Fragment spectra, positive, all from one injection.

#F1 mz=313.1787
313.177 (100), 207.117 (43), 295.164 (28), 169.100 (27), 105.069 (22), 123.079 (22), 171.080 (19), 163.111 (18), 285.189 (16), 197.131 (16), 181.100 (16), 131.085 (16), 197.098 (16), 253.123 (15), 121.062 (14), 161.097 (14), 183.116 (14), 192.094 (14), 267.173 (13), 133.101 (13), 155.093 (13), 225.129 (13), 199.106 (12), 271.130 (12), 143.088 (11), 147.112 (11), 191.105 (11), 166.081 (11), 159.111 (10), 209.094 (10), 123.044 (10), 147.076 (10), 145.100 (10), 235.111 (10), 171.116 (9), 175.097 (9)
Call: The ion is C20H25O3+. (p = 0.99). Retention time: 547 s.

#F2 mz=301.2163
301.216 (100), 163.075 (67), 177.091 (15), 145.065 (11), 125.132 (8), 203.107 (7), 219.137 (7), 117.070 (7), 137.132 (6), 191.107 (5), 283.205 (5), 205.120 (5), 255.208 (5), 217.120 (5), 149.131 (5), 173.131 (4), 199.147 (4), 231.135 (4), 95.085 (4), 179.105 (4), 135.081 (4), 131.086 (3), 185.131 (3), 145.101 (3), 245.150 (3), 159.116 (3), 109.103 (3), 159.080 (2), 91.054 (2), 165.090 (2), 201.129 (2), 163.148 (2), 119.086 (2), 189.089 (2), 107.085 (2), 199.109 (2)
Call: Best ion formula, uncertain: C20H29O2+. (p = 0.80). Retention time: 548 s.

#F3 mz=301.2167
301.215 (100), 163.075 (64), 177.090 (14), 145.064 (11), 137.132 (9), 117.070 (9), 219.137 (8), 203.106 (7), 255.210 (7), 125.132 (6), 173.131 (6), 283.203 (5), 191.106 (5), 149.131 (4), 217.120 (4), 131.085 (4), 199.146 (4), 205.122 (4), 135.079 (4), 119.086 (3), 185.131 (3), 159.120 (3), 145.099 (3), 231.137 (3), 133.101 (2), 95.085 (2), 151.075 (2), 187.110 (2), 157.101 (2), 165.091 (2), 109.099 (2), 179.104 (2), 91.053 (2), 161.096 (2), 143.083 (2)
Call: Likely formula C20H28O2 ([M+H]+, ion C20H29O2+). (p = 0.80). Retention time: 551 s.
Ranked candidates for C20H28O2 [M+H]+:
- Jolkinolide E, CC1=C2C=C3CCC4C(C)(C)CCCC4(C)C3CC2OC1=O: 14%
- CC1(C)CCCC2(C)C3CC(C4=CCOC4=O)CC3=CCC12: 4%
- not listed: 82%

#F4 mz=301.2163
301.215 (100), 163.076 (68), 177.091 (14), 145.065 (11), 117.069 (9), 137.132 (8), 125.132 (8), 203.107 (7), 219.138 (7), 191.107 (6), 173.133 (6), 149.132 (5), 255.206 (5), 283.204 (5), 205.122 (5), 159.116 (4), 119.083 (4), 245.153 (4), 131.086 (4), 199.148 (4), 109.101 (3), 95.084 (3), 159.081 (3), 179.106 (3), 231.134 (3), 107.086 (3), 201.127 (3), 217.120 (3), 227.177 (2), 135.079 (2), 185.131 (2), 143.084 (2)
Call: Best ion formula, uncertain: C20H29O2+. (p = 0.80). Retention time: 552 s.

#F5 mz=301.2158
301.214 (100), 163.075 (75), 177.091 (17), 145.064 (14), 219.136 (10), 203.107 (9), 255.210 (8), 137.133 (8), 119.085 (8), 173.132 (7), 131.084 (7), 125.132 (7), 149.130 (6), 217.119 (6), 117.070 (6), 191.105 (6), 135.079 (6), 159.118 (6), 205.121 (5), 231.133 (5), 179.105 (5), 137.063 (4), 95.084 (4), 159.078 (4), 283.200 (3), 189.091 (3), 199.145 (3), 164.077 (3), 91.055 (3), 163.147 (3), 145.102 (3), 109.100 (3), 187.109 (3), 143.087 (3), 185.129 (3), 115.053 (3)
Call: Likely formula C20H28O2 ([M+H]+, ion C20H29O2+). (p = 0.80). Retention time: 553 s.
Ranked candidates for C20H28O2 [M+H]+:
- Jolkinolide E, CC1=C2C=C3CCC4C(C)(C)CCCC4(C)C3CC2OC1=O: 14%
- CC1(C)CCCC2(C)C3CC(C4=CCOC4=O)CC3=CCC12: 4%
- not listed: 82%

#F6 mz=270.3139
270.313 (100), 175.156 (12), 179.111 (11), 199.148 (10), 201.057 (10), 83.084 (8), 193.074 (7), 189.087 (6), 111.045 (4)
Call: No annotation. Retention time: 561 s.

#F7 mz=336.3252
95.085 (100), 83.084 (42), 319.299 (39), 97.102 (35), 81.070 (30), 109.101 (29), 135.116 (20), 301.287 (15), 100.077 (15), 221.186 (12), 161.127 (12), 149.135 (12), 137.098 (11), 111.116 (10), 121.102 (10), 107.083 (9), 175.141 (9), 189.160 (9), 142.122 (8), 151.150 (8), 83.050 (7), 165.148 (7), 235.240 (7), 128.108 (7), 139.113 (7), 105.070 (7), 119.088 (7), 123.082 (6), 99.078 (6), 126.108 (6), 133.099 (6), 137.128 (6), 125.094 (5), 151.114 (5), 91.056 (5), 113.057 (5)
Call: Likely formula C22H41NO ([M+H]+, ion C22H42NO+). (p = 0.92). Retention time: 565 s.

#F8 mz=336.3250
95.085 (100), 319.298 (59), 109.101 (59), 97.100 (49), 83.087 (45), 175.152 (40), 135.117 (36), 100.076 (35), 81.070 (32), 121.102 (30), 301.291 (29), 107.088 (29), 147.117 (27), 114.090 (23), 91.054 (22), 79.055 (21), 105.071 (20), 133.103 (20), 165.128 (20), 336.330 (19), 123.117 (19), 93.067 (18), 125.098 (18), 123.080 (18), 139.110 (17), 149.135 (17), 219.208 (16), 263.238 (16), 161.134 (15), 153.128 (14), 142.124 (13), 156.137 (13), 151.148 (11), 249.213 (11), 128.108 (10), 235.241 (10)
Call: Likely formula C22H41NO ([M+H]+, ion C22H42NO+). (p = 0.92). Retention time: 566 s.

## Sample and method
Organism or sample type: Euphorbia abdelkuri
Instrument: Maxis II q-TOF
Preparation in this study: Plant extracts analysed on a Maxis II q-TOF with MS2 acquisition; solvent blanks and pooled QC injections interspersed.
Data set: Various plant parts
